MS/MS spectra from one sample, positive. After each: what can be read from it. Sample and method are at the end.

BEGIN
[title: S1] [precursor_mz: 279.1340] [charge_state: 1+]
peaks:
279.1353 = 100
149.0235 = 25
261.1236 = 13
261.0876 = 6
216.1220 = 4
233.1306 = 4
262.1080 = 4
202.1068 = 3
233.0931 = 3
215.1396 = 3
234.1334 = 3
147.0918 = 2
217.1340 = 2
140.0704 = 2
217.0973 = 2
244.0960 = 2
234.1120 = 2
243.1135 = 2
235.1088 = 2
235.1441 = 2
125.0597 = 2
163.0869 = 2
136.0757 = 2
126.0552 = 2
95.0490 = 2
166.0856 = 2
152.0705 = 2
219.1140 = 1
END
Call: Ion formula C14H19N2O4+; adduct and structure open. Retention time: 88 s.
Peaks: m/z 95.0490 C6H7O+ (loss of C8H12N2O3) | m/z 125.0597 C7H9O2+ (loss of C7H10N2O2) | m/z 126.0552 C6H8NO2+ (loss of C8H11NO2) | m/z 136.0757 C8H10NO+ (loss of C6H9NO3) | m/z 140.0704 C7H10NO2+ (loss of C7H9NO2) | m/z 147.0918 C9H11N2+ (loss of C5H8O4) | m/z 149.0235 C8H5O3+ (loss of C6H14N2O) | m/z 152.0705 C8H10NO2+ (loss of C6H9NO2) | m/z 163.0869 C9H11N2O+ (loss of C5H8O3) | m/z 166.0856 C9H12NO2+ (loss of C5H7NO2) | m/z 202.1068 C9H16NO4+ (loss of C5H3N) | m/z 217.0973 C12H13N2O2+ (loss of C2H6O2) | m/z 217.1340 C13H17N2O+ (loss of CH2O3) | m/z 233.0931 C12H13N2O3+ (loss of C2H6O) | m/z 234.1120 C13H16NO3+ (loss of CH3NO) | m/z 235.1088 C12H15N2O3+ (loss of C2H4O) | m/z 235.1441 C13H19N2O2+ (loss of CO2) | m/z 243.1135 C14H15N2O2+ (loss of 2 H2O) | m/z 261.1236 C14H17N2O3+ (loss of H2O) | m/z 262.1080 C14H16NO4+ (loss of NH3) | m/z 279.1353 precursor

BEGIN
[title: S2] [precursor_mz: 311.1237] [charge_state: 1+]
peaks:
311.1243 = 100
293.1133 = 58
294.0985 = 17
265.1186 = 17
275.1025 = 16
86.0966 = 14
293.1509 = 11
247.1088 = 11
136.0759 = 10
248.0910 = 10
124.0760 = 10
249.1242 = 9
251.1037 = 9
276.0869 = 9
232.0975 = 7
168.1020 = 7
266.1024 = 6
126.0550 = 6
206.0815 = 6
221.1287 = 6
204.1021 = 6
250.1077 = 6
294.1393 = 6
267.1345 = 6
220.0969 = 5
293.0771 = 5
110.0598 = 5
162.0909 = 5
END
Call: Likely formula C14H18N2O6 ([M+H]+, ion C14H19N2O6+). Retention time: 93 s.
Peaks: m/z 86.0966 C5H12N+ | m/z 110.0598 C6H8NO+ | m/z 124.0760 C7H10NO+ (loss of C7H9NO5) | m/z 126.0550 C6H8NO2+ (loss of C8H11NO4) | m/z 136.0759 C8H10NO+ (loss of C6H9NO5) | m/z 162.0909 C10H12NO+ (loss of C4H7NO5) | m/z 168.1020 C9H14NO2+ (loss of C5H5NO4) | m/z 204.1021 C12H14NO2+ (loss of C2H5NO4) | m/z 206.0815 C11H12NO3+ (loss of C3H7NO3) | m/z 220.0969 C12H14NO3+ (loss of C2H5NO3) | m/z 221.1287 C12H17N2O2+ (loss of C2H2O4) | m/z 232.0975 C13H14NO3+ (loss of CH5NO3) | m/z 247.1088 C13H15N2O3+ (loss of CH2O2 + H2O) | m/z 248.0910 C13H14NO4+ (loss of CH5NO2) | m/z 249.1242 C13H17N2O3+ (loss of CH2O3) | m/z 250.1077 C13H16NO4+ (loss of CH3NO2) | m/z 251.1037 C12H15N2O4+ (loss of C2H4O2) | m/z 265.1186 C13H17N2O4+ (loss of CH2O2) | m/z 266.1024 C13H16NO5+ (loss of CH3NO) | m/z 267.1345 C13H19N2O4+ (loss of CO2) | m/z 275.1025 C14H15N2O4+ (loss of 2 H2O) | m/z 276.0869 C14H14NO5+ (loss of H2O + NH3) | m/z 293.1133 C14H17N2O5+ (loss of H2O) | m/z 311.1243 precursor

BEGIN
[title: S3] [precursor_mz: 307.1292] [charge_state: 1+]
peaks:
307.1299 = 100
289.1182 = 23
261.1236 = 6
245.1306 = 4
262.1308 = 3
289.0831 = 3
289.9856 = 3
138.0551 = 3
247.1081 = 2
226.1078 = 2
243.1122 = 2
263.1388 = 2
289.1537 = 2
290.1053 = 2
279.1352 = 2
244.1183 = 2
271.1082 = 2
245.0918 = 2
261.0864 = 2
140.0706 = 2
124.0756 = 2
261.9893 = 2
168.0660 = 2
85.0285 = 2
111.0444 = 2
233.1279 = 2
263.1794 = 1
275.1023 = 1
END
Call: Ion formula C15H19N2O5+; adduct and structure open. Retention time: 92 s.
Peaks: m/z 85.0285 C4H5O2+ | m/z 111.0444 C6H7O2+ (loss of C9H12N2O3) | m/z 124.0756 C7H10NO+ (loss of C8H9NO4) | m/z 138.0551 C7H8NO2+ (loss of C8H11NO3) | m/z 140.0706 C7H10NO2+ (loss of C8H9NO3) | m/z 168.0660 C8H10NO3+ (loss of C7H9NO2) | m/z 226.1078 C11H16NO4+ (loss of C4H3NO) | m/z 233.1279 C13H17N2O2+ (loss of C2H2O3) | m/z 243.1122 C14H15N2O2+ (loss of CH2O2 + H2O) | m/z 245.0918 C13H13N2O3+ (loss of C2H6O2) | m/z 247.1081 C13H15N2O3+ (loss of C2H4O2) | m/z 261.0864 C13H13N2O4+ (loss of C2H6O) | m/z 261.1236 C14H17N2O3+ (loss of CH2O2) | m/z 262.1308 C14H18N2O3+• | m/z 263.1388 C14H19N2O3+ (loss of CO2) | m/z 271.1082 C15H15N2O3+ (loss of 2 H2O) | m/z 275.1023 C14H15N2O4+ (loss of CH4O) | m/z 289.1182 C15H17N2O4+ (loss of H2O) | m/z 307.1299 precursor

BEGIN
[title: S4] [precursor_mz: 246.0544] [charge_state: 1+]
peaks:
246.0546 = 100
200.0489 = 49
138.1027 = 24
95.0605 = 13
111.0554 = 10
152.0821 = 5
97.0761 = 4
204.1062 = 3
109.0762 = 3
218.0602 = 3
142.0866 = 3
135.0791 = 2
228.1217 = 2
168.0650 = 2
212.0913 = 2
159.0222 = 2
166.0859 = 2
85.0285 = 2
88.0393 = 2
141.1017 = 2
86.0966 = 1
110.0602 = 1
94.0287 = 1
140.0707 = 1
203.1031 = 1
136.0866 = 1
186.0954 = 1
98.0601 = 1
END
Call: Tentative composition C8H12N3O4S+. Retention time: 88 s.
Peaks: m/z 95.0605 C5H7N2+ (loss of C3H5NO4S) | m/z 97.0761 C5H9N2+ (loss of C3H3NO4S) | m/z 109.0762 C6H9N2+ (loss of C2H3NO4S) | m/z 111.0554 C5H7N2O+ (loss of C3H5NO3S) | m/z 138.1027 C7H12N3+ (loss of CO4S) | m/z 142.0866 C7H12NO2+ (loss of CN2O2S) | m/z 152.0821 C7H10N3O+ (loss of CH2O3S) | m/z 200.0489 C7H10N3O2S+ (loss of CH2O2) | m/z 218.0602 C7H12N3O3S+ (loss of CO) | m/z 246.0546 precursor

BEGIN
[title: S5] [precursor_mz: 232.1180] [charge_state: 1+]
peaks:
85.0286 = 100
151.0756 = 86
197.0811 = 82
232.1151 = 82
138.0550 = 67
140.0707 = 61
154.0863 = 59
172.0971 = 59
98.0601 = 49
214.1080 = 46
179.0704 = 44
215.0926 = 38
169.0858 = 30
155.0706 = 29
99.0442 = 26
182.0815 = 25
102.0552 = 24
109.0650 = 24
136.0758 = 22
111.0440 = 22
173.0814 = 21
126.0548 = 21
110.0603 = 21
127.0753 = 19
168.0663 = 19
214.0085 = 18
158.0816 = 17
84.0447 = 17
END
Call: Ion formula C10H18NO5+; adduct and structure open. Retention time: 84 s.
Peaks: m/z 84.0447 C4H6NO+ (loss of C6H12O4) | m/z 85.0286 C4H5O2+ (loss of C6H13NO3) | m/z 98.0601 C5H8NO+ (loss of C5H10O4) | m/z 99.0442 C5H7O2+ (loss of C5H11NO3) | m/z 102.0552 C4H8NO2+ (loss of C6H10O3) | m/z 109.0650 C7H9O+ (loss of C3H9NO4) | m/z 110.0603 C6H8NO+ (loss of C4H10O4) | m/z 111.0440 C6H7O2+ (loss of C4H11NO3) | m/z 126.0548 C6H8NO2+ (loss of C4H10O3) | m/z 127.0753 C7H11O2+ (loss of C3H7NO3) | m/z 136.0758 C8H10NO+ (loss of C2H8O4) | m/z 138.0550 C7H8NO2+ (loss of C3H10O3) | m/z 140.0707 C7H10NO2+ (loss of C3H8O3) | m/z 151.0756 C9H11O2+ (loss of CH7NO3) | m/z 154.0863 C8H12NO2+ (loss of C2H6O3) | m/z 155.0706 C8H11O3+ (loss of C2H7NO2) | m/z 158.0816 C7H12NO3+ (loss of C3H6O2) | m/z 168.0663 C8H10NO3+ (loss of C2H8O2) | m/z 169.0858 C9H13O3+ (loss of CH5NO2) | m/z 172.0971 C8H14NO3+ (loss of C2H4O2) | m/z 173.0814 C8H13O4+ (loss of C2H5NO) | m/z 179.0704 C10H11O3+ (loss of 2 H2O + NH3) | m/z 182.0815 C9H12NO3+ (loss of CH6O2) | m/z 197.0811 C10H13O4+ (loss of H2O + NH3) | m/z 214.1080 C10H16NO4+ (loss of H2O)

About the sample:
Source given for the study: Ocean Environmental Samples
MS platform: Q Exactive
Study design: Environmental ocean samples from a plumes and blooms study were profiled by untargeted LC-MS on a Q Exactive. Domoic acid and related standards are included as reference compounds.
Sample metadata: method: Q Exactive LC-MS
Project: 220420 PlumesBlooms EnvMetabOrbi
Keywords: Ocean
